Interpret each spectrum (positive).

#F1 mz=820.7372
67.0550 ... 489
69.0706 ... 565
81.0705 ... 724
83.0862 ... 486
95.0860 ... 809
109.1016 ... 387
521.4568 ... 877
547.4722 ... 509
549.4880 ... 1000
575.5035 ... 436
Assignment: Lipid: TG 48:2 (C51H94O6, [M+NH4]+). tR 760 s.
Peak assignments: 575.5035: C37H67O4+; 549.4880: C35H65O4+; 547.4722: C35H63O4+; 521.4568: C33H61O4+; 109.1016: C8H13+; 95.0860: C7H11+; 83.0862: C6H11+; 81.0705: C6H9+; 69.0706: C5H9+; 67.0550: C5H7+

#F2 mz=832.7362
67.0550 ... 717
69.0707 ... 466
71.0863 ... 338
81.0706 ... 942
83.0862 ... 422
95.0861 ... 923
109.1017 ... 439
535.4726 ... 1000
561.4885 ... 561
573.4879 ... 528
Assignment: triacylglycerol; TG 49:3; C52H94O6; [M+NH4]+. tR 756 s.
Peak assignments: 573.4879: C37H65O4+; 561.4885: C36H65O4+; 535.4726: C34H63O4+; 109.1017: C8H13+; 95.0861: C7H11+; 83.0862: C6H11+; 81.0706: C6H9+; 71.0863: C5H11+; 69.0707: C5H9+; 67.0550: C5H7+

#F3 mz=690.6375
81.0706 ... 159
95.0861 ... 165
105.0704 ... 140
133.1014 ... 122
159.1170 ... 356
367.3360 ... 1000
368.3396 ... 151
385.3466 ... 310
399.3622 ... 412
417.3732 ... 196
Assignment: C44H84NO4+; most likely C44H80O4 as [M+NH4]+. No structure assigned. Likely class: Steroids and steroid derivatives. (p = 0.97). tR 756 s.
Peak assignments: 417.3732: C28H49O2+; 367.3360: C27H43+; 159.1170: C12H15+; 133.1014: C10H13+; 105.0704: C8H9+; 95.0861: C7H11+; 81.0706: C6H9+

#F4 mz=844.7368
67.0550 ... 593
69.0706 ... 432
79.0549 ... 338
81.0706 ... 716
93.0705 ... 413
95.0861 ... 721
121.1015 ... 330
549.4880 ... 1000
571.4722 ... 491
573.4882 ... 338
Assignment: triacylglycerol; TG 50:4; C53H94O6; [M+NH4]+. tR 753 s.
Peak assignments: 573.4882: C37H65O4+; 571.4722: C37H63O4+; 549.4880: C35H65O4+; 121.1015: C9H13+; 95.0861: C7H11+; 93.0705: C7H9+; 81.0706: C6H9+; 79.0549: C6H7+; 69.0706: C5H9+; 67.0550: C5H7+

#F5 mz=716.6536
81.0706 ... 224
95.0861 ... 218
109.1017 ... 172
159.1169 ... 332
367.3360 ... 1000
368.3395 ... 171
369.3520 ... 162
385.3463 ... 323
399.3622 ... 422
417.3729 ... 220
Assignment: C46H86NO4+; most likely C46H82O4 as [M+NH4]+. No structure assigned. (p = 0.99). tR 756 s.
Peak assignments: 417.3729: C28H49O2+; 399.3622: C28H47O+; 385.3463: C27H45O+; 369.3520: C27H45+; 367.3360: C27H43+; 159.1169: C12H15+; 109.1017: C8H13+; 95.0861: C7H11+; 81.0706: C6H9+

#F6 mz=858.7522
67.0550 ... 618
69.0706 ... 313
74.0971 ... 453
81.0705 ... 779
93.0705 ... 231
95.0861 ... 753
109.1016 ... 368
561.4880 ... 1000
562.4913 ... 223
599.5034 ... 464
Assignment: The ion is C54H100NO6+. Likely class: Glycerolipids. (p = 1.00). tR 757 s.
Peak assignments: 599.5034: C39H67O4+; 561.4880: C36H65O4+; 109.1016: C8H13+; 95.0861: C7H11+; 93.0705: C7H9+; 81.0705: C6H9+; 69.0706: C5H9+; 67.0550: C5H7+

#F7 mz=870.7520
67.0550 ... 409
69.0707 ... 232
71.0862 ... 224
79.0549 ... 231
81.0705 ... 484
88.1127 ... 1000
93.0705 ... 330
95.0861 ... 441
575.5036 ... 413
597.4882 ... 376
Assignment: The ion is C55H100NO6+. Likely class: Glycerolipids. (p = 0.99). tR 758 s.
Peak assignments: 597.4882: C39H65O4+; 575.5036: C37H67O4+; 95.0861: C7H11+; 93.0705: C7H9+; 81.0705: C6H9+; 79.0549: C6H7+; 71.0862: C5H11+; 69.0707: C5H9+; 67.0550: C5H7+

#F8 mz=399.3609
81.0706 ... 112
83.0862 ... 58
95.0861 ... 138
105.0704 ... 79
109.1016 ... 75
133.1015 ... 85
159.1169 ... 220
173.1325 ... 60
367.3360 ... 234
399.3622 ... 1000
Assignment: The ion is C28H47O+. (p = 0.99). tR 758 s.
Peak assignments: 399.3622: C28H47O+ (precursor); 367.3360: C27H43+ (CH4O lost); 173.1325: C13H17+; 159.1169: C12H15+; 133.1015: C10H13+; 109.1016: C8H13+; 105.0704: C8H9+; 95.0861: C7H11+; 83.0862: C6H11+; 81.0706: C6H9+

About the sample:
Sample origin: Homo sapiens
Run details: extract: chloroform/methanol (2:1); material: plasma
Study: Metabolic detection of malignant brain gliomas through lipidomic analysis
Keywords: Malignant brain gliomas, Lipidomics
